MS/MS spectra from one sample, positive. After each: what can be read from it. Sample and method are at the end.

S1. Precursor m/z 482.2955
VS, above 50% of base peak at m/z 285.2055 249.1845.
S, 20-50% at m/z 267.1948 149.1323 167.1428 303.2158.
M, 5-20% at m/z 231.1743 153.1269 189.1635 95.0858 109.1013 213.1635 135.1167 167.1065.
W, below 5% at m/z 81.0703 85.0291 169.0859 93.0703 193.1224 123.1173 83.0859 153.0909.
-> Ion C22H44NO10+, likely [M+NH4]+ of C22H40O10; structure open. RT = 280 s.
Annotated peaks: 81.0703 = C6H9+ | 85.0291 = C4H5O2+ | 95.0858 = C7H11+ | 109.1013 = C8H13+ | 135.1167 = C10H15+ | 149.1323 = C11H17+ | 153.1269 = C10H17O+ | 167.1065 = C10H15O2+ | 167.1428 = C11H19O+ | 169.0859 = C9H13O3+ | 189.1635 = C14H21+ | 213.1635 = C16H21+ | 231.1743 = C16H23O+ | 249.1845 = C16H25O2+ | 285.2055 = C16H29O4+

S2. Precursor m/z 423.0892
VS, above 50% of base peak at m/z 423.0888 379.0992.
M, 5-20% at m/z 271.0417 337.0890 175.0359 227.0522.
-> Ion C17H20NaO11+, likely [M+Na]+ of C17H20O11; structure open. RT = 285 s.
Annotated peaks: 175.0359 = C8H8NaO3+ | 227.0522 = C8H12NaO6+ | 337.0890 = C14H18NaO8+ (C3H2O3 lost) | 379.0992 = C16H20NaO9+ (CO2 lost) | 423.0888 = precursor
Possible structures for C17H20O11 [M+Na]+ (probability): COC(=O)c1ccccc1OC1OC(COC(=O)CC(=O)O)C(O)C(O)C1O (in silico) 0.21 | not listed 0.79

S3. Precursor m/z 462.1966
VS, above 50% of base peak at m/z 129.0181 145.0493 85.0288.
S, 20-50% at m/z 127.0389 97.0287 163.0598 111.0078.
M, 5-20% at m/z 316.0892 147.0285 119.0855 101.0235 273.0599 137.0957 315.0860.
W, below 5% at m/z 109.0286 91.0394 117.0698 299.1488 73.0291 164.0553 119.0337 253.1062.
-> Ion C20H32NO11+, likely [M+NH4]+ of C20H28O11; structure open. RT = 287 s.
Annotated peaks: 85.0288 = C4H5O2+ | 97.0287 = C5H5O2+ | 101.0235 = C4H5O3+ | 109.0286 = C6H5O2+ | 111.0078 = C5H3O3+ | 119.0855 = C9H11+ | 127.0389 = C6H7O3+ | 129.0181 = C5H5O4+ | 137.0957 = C9H13O+ | 145.0493 = C6H9O4+ | 147.0285 = C5H7O5+ | 163.0598 = C6H11O5+ | 273.0599 = C11H13O8+ | 315.0860 = C17H15O6+

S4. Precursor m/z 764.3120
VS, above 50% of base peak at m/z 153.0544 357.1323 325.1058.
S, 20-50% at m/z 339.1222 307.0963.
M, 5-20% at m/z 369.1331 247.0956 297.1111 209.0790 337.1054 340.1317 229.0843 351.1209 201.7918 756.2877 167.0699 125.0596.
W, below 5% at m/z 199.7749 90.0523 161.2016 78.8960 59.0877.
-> Ion C37H50NO16+, likely [M+NH4]+ of C37H46O16; structure open. RT = 287 s.
Annotated peaks: 125.0596 = C7H9O2+ | 153.0544 = C8H9O3+ | 167.0699 = C9H11O3+ | 307.0963 = C19H15O4+ | 339.1222 = C20H19O5+ | 369.1331 = C21H21O6+
Possible structures for C37H46O16 [M+NH4]+ (probability): COc1cc(C(O)C(CO)Oc2c(OC)cc(C3Oc4c(OC)cc(C=CCO)cc4C3COC3OC(CO)C(O)C(O)C3O)cc2OC)ccc1O 0.12 | COc1cc(C(O)C(CO)Oc2c(OC)cc(C3Oc4c(OC)cc(C=CCO)cc4C3CO)cc2OC)ccc1OC1OC(CO)C(O)C(O)C1O (in silico) 0.03 | not listed 0.85

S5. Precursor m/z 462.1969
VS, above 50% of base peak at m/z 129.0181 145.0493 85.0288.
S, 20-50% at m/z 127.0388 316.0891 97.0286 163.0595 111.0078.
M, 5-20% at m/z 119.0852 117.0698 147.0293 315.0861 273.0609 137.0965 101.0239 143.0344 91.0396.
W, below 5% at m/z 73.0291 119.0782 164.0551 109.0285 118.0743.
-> Ion C20H32NO11+, likely [M+NH4]+ of C20H28O11; structure open. RT = 288 s.
Annotated peaks: 73.0291 = C3H5O2+ | 85.0288 = C4H5O2+ | 91.0396 = C3H7O3+ | 97.0286 = C5H5O2+ | 101.0239 = C4H5O3+ | 109.0285 = C6H5O2+ | 111.0078 = C5H3O3+ | 117.0698 = C9H9+ | 119.0852 = C9H11+ | 127.0388 = C6H7O3+ | 129.0181 = C5H5O4+ | 137.0965 = C9H13O+ | 143.0344 = C6H7O4+ | 145.0493 = C6H9O4+ | 147.0293 = C5H7O5+ | 163.0595 = C6H11O5+ | 164.0551 = C5H10NO5+ | 273.0609 = C11H13O8+ | 315.0861 = C17H15O6+

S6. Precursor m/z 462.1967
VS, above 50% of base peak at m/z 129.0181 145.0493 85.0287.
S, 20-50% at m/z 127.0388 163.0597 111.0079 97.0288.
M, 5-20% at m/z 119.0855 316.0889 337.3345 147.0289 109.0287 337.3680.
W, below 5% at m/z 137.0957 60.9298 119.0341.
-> Ion C20H32NO11+, likely [M+NH4]+ of C20H28O11; structure open. RT = 292 s.
Annotated peaks: 85.0287 = C4H5O2+ | 97.0288 = C5H5O2+ | 109.0287 = C6H5O2+ | 111.0079 = C5H3O3+ | 119.0341 = C4H7O4+ | 119.0855 = C9H11+ | 127.0388 = C6H7O3+ | 129.0181 = C5H5O4+ | 137.0957 = C9H13O+ | 145.0493 = C6H9O4+ | 147.0289 = C5H7O5+ | 163.0597 = C6H11O5+

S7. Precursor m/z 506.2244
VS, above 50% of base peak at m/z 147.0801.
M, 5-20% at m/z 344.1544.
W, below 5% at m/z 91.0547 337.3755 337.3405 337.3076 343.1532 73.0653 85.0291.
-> Not annotated. RT = 293 s

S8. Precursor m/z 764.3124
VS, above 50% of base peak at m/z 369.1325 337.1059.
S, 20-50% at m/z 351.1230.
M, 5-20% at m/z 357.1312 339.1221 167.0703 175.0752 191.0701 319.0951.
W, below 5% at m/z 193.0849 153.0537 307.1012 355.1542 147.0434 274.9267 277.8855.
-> Ion C37H50NO16+, likely [M+NH4]+ of C37H46O16; structure open. RT = 294 s.
Annotated peaks: 167.0703 = C9H11O3+ | 175.0752 = C11H11O2+ | 191.0701 = C11H11O3+ | 339.1221 = C20H19O5+ | 351.1230 = C21H19O5+ | 369.1325 = C21H21O6+

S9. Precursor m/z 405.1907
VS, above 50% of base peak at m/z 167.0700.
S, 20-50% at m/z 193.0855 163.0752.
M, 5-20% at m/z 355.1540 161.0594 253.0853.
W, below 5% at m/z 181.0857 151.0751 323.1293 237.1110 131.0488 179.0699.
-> The ion is C22H29O7+. RT = 295 s.
Annotated peaks: 161.0594 = C10H9O2+ | 163.0752 = C10H11O2+ | 167.0700 = C9H11O3+ | 181.0857 = C10H13O3+ | 193.0855 = C11H13O3+ | 355.1540 = C21H23O5+ (CH6O2 lost)

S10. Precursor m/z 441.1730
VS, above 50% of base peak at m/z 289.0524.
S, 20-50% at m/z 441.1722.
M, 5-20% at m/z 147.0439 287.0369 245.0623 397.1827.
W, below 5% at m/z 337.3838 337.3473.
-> Ion C19H30NaO10+, likely [M+Na]+ of C19H30O10; structure open. RT = 297 s.
Annotated peaks: 147.0439 = C9H7O2+ | 287.0369 = C9H12NaO9+ | 289.0524 = C9H14NaO9+ | 397.1827 = C18H30NaO8+ (CO2 lost) | 441.1722 = precursor
Possible structures for C19H30O10 [M+Na]+ (probability): CC(C)C1=CC(OC2OC(COC(=O)CC(=O)O)C(O)C(O)C2O)C(C)(O)CC1 0.13 | C=CC(C)(CCC=C(C)CO)OC1OC(COC(=O)CC(=O)O)C(O)C(O)C1O (in silico) 0.03 | not listed 0.84

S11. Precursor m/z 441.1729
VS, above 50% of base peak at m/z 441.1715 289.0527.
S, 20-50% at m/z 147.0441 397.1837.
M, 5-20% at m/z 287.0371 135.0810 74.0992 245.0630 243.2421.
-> Ion C19H30NaO10+, likely [M+Na]+ of C19H30O10; structure open. RT = 298 s.
Annotated peaks: 135.0810 = C9H11O+ | 147.0441 = C9H7O2+ | 245.0630 = C8H14NaO7+ | 287.0371 = C9H12NaO9+ | 289.0527 = C9H14NaO9+ | 397.1837 = C18H30NaO8+ (CO2 lost) | 441.1715 = precursor
Possible structures for C19H30O10 [M+Na]+ (probability): CC(C)C1=CC(OC2OC(COC(=O)CC(=O)O)C(O)C(O)C2O)C(C)(O)CC1 0.13 | C=CC(C)(CCC=C(C)CO)OC1OC(COC(=O)CC(=O)O)C(O)C(O)C1O (in silico) 0.03 | not listed 0.84

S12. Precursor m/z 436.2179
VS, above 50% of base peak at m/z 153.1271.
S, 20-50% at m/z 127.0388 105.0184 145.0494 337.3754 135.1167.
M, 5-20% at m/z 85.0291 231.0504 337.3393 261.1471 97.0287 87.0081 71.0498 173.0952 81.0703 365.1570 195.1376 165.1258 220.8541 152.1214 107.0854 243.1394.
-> Ion C19H34NO10+, likely [M+NH4]+ of C19H30O10; structure open. RT = 300 s.
Annotated peaks: 71.0498 = C4H7O+ | 81.0703 = C6H9+ | 85.0291 = C4H5O2+ | 87.0081 = C3H3O3+ | 97.0287 = C5H5O2+ | 105.0184 = C3H5O4+ | 107.0854 = C8H11+ | 127.0388 = C6H7O3+ | 135.1167 = C10H15+ | 145.0494 = C6H9O4+ | 153.1271 = C10H17O+ | 195.1376 = C12H19O2+ | 231.0504 = C9H11O7+

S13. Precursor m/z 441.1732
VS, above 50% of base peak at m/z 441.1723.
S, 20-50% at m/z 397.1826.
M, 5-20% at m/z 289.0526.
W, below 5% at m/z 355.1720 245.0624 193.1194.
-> Ion C19H30NaO10+, likely [M+Na]+ of C19H30O10; structure open. RT = 307 s.
Annotated peaks: 193.1194 = C10H18NaO2+ | 245.0624 = C8H14NaO7+ | 289.0526 = C9H14NaO9+ | 397.1826 = C18H30NaO8+ (CO2 lost) | 441.1723 = precursor

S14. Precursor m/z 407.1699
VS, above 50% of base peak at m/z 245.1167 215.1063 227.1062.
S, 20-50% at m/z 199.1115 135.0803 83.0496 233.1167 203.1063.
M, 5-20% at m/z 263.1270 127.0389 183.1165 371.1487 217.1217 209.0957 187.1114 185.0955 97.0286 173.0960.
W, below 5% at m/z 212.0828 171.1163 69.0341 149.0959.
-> The ion is C21H27O8+. Likely class: Prenol lipids. RT = 312 s.
Annotated peaks: 69.0341 = C4H5O+ | 83.0496 = C5H7O+ | 97.0286 = C5H5O2+ | 127.0389 = C6H7O3+ | 135.0803 = C9H11O+ | 149.0959 = C10H13O+ | 171.1163 = C13H15+ | 173.0960 = C12H13O+ | 183.1165 = C14H15+ | 185.0955 = C13H13O+ | 187.1114 = C13H15O+ | 199.1115 = C14H15O+ | 203.1063 = C13H15O2+ | 209.0957 = C15H13O+ | 215.1063 = C14H15O2+ | 217.1217 = C14H17O2+ | 227.1062 = C15H15O2+ | 233.1167 = C14H17O3+ | 245.1167 = C15H17O3+ | 371.1487 = C21H23O6+ (2 H2O lost)
Possible structures (probability): CC(C=CC1(O)C(C)=CC(=O)CC1(C)COC(=O)CC(C)(O)CC(=O)O)=CC(=O)O as [M+H-H2O]+ 0.05 | CC(C=CC1(O)C(C)=CC(=O)CC1(C)COC(=O)CC(C)=CC(=O)O)=CC(=O)O as [M+H]+ (in silico) 0.04 | CC(C=CC1(O)C(C)=CC(=O)CC1(C)CO)=CC(=O)OC(C)(CC(=O)O)CC(=O)O as [M+H-H2O]+ 0.04 | not listed 0.87

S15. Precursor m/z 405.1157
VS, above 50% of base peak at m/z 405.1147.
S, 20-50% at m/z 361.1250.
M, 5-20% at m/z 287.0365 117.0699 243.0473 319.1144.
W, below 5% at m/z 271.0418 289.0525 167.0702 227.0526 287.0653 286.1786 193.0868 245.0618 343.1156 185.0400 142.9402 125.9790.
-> Unassigned. RT = 314 s

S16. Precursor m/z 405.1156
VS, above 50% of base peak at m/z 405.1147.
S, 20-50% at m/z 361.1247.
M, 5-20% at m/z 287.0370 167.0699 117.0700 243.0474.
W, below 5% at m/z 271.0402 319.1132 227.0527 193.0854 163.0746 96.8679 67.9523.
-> Not annotated. RT = 314 s

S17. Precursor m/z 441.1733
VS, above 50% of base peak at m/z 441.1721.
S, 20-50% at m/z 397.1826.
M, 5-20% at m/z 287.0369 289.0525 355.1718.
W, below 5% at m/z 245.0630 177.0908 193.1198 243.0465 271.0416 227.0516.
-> Ion C19H30NaO10+, likely [M+Na]+ of C19H30O10; structure open. RT = 314 s.
Annotated peaks: 177.0908 = C11H13O2+ | 193.1198 = C10H18NaO2+ | 245.0630 = C8H14NaO7+ | 287.0369 = C9H12NaO9+ | 289.0525 = C9H14NaO9+ | 397.1826 = C18H30NaO8+ (CO2 lost) | 441.1721 = precursor
Possible structures for C19H30O10 [M+Na]+ (probability): CC(C)C1=CC(OC2OC(COC(=O)CC(=O)O)C(O)C(O)C2O)C(C)(O)CC1 0.12 | C=CC(C)(O)CCC=C(C)COC1OC(COC(=O)CC(=O)O)C(O)C(O)C1O (in silico) 0.08 | not listed 0.80

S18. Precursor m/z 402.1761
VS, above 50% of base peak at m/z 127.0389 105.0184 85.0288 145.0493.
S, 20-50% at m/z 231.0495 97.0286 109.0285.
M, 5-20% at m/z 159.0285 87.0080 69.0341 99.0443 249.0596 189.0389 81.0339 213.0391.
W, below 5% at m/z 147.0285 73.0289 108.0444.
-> Ion C18H28NO9+, likely [M+NH4]+ of C18H24O9; structure open. RT = 317 s.
Annotated peaks: 69.0341 = C4H5O+ | 81.0339 = C5H5O+ | 85.0288 = C4H5O2+ | 87.0080 = C3H3O3+ | 97.0286 = C5H5O2+ | 99.0443 = C5H7O2+ | 105.0184 = C3H5O4+ | 109.0285 = C6H5O2+ | 127.0389 = C6H7O3+ | 145.0493 = C6H9O4+ | 147.0285 = C5H7O5+ | 159.0285 = C6H7O5+ | 189.0389 = C7H9O6+ | 213.0391 = C9H9O6+ | 231.0495 = C9H11O7+
Possible structures for C18H24O9 [M+NH4]+ (probability): O=C(O)CC(=O)OCC1OC(OCCCc2ccccc2)C(O)C(O)C1O (in silico) 0.18 | not listed 0.82

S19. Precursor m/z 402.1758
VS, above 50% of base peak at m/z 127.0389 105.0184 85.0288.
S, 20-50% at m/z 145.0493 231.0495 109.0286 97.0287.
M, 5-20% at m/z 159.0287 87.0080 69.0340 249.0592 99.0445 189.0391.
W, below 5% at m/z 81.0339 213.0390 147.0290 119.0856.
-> Ion C18H28NO9+, likely [M+NH4]+ of C18H24O9; structure open. RT = 318 s.
Annotated peaks: 69.0340 = C4H5O+ | 81.0339 = C5H5O+ | 85.0288 = C4H5O2+ | 87.0080 = C3H3O3+ | 97.0287 = C5H5O2+ | 99.0445 = C5H7O2+ | 105.0184 = C3H5O4+ | 109.0286 = C6H5O2+ | 127.0389 = C6H7O3+ | 145.0493 = C6H9O4+ | 147.0290 = C5H7O5+ | 159.0287 = C6H7O5+ | 189.0391 = C7H9O6+ | 213.0390 = C9H9O6+ | 231.0495 = C9H11O7+
Possible structures for C18H24O9 [M+NH4]+ (probability): O=C(O)CC(=O)OCC1OC(OCCCc2ccccc2)C(O)C(O)C1O (in silico) 0.18 | not listed 0.82

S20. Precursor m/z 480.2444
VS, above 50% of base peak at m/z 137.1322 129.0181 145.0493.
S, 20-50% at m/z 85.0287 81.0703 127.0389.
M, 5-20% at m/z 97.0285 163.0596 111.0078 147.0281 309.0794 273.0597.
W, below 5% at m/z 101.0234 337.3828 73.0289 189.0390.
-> Ion C21H38NO11+, likely [M+NH4]+ of C21H34O11; structure open. RT = 322 s.
Annotated peaks: 81.0703 = C6H9+ | 85.0287 = C4H5O2+ | 97.0285 = C5H5O2+ | 101.0234 = C4H5O3+ | 111.0078 = C5H3O3+ | 127.0389 = C6H7O3+ | 129.0181 = C5H5O4+ | 137.1322 = C10H17+ | 145.0493 = C6H9O4+ | 147.0281 = C5H7O5+ | 163.0596 = C6H11O5+

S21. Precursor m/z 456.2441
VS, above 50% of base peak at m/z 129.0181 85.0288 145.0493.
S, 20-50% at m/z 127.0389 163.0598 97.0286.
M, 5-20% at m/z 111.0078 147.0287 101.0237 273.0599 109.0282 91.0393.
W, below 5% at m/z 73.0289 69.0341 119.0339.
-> Ion C19H38NO11+, likely [M+NH4]+ of C19H34O11; structure open. Likely class: Fatty Acyls. RT = 323 s.
Annotated peaks: 73.0289 = C3H5O2+ | 85.0288 = C4H5O2+ | 91.0393 = C3H7O3+ | 97.0286 = C5H5O2+ | 101.0237 = C4H5O3+ | 109.0282 = C6H5O2+ | 111.0078 = C5H3O3+ | 127.0389 = C6H7O3+ | 129.0181 = C5H5O4+ | 145.0493 = C6H9O4+ | 147.0287 = C5H7O5+ | 163.0598 = C6H11O5+

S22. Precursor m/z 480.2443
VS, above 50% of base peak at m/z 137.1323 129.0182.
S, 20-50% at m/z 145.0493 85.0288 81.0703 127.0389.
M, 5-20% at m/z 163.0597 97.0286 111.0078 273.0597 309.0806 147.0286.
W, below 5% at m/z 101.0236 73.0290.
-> Ion C21H38NO11+, likely [M+NH4]+ of C21H34O11; structure open. RT = 323 s.
Annotated peaks: 81.0703 = C6H9+ | 85.0288 = C4H5O2+ | 97.0286 = C5H5O2+ | 101.0236 = C4H5O3+ | 111.0078 = C5H3O3+ | 127.0389 = C6H7O3+ | 129.0182 = C5H5O4+ | 137.1323 = C10H17+ | 145.0493 = C6H9O4+ | 147.0286 = C5H7O5+ | 163.0597 = C6H11O5+

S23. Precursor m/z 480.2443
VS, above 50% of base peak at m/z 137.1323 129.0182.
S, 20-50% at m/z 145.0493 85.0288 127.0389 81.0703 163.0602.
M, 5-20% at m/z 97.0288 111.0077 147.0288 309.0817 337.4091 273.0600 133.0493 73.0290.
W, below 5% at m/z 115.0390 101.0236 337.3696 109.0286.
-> Ion C21H38NO11+, likely [M+NH4]+ of C21H34O11; structure open. RT = 324 s.
Annotated peaks: 73.0290 = C3H5O2+ | 81.0703 = C6H9+ | 85.0288 = C4H5O2+ | 97.0288 = C5H5O2+ | 101.0236 = C4H5O3+ | 111.0077 = C5H3O3+ | 115.0390 = C5H7O3+ | 127.0389 = C6H7O3+ | 129.0182 = C5H5O4+ | 133.0493 = C5H9O4+ | 137.1323 = C10H17+ | 145.0493 = C6H9O4+ | 147.0288 = C5H7O5+ | 163.0602 = C6H11O5+ | 309.0817 = C11H17O10+

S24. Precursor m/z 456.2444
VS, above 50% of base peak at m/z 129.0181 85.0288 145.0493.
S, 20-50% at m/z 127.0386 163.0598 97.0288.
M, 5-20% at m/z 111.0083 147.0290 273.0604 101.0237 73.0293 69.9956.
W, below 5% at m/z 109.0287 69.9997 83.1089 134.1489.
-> Ion C19H38NO11+, likely [M+NH4]+ of C19H34O11; structure open. Likely class: Fatty Acyls. RT = 324 s.
Annotated peaks: 73.0293 = C3H5O2+ | 85.0288 = C4H5O2+ | 97.0288 = C5H5O2+ | 101.0237 = C4H5O3+ | 109.0287 = C6H5O2+ | 111.0083 = C5H3O3+ | 127.0386 = C6H7O3+ | 129.0181 = C5H5O4+ | 145.0493 = C6H9O4+ | 147.0290 = C5H7O5+ | 163.0598 = C6H11O5+

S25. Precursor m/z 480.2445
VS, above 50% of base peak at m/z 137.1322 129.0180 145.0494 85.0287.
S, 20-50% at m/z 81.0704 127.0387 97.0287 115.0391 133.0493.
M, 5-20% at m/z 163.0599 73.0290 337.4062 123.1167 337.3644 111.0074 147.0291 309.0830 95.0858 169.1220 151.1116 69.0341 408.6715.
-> Ion C21H38NO11+, likely [M+NH4]+ of C21H34O11; structure open. RT = 325 s.
Annotated peaks: 69.0341 = C4H5O+ | 73.0290 = C3H5O2+ | 81.0704 = C6H9+ | 85.0287 = C4H5O2+ | 95.0858 = C7H11+ | 97.0287 = C5H5O2+ | 111.0074 = C5H3O3+ | 115.0391 = C5H7O3+ | 123.1167 = C9H15+ | 127.0387 = C6H7O3+ | 129.0180 = C5H5O4+ | 133.0493 = C5H9O4+ | 137.1322 = C10H17+ | 145.0494 = C6H9O4+ | 147.0291 = C5H7O5+ | 151.1116 = C10H15O+ | 163.0599 = C6H11O5+ | 169.1220 = C10H17O2+

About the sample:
Source: Cinnamomum verum
Instrument: Orbitrap Fusion
Setting: botanical garden, adult live plants
Material: stem
Study: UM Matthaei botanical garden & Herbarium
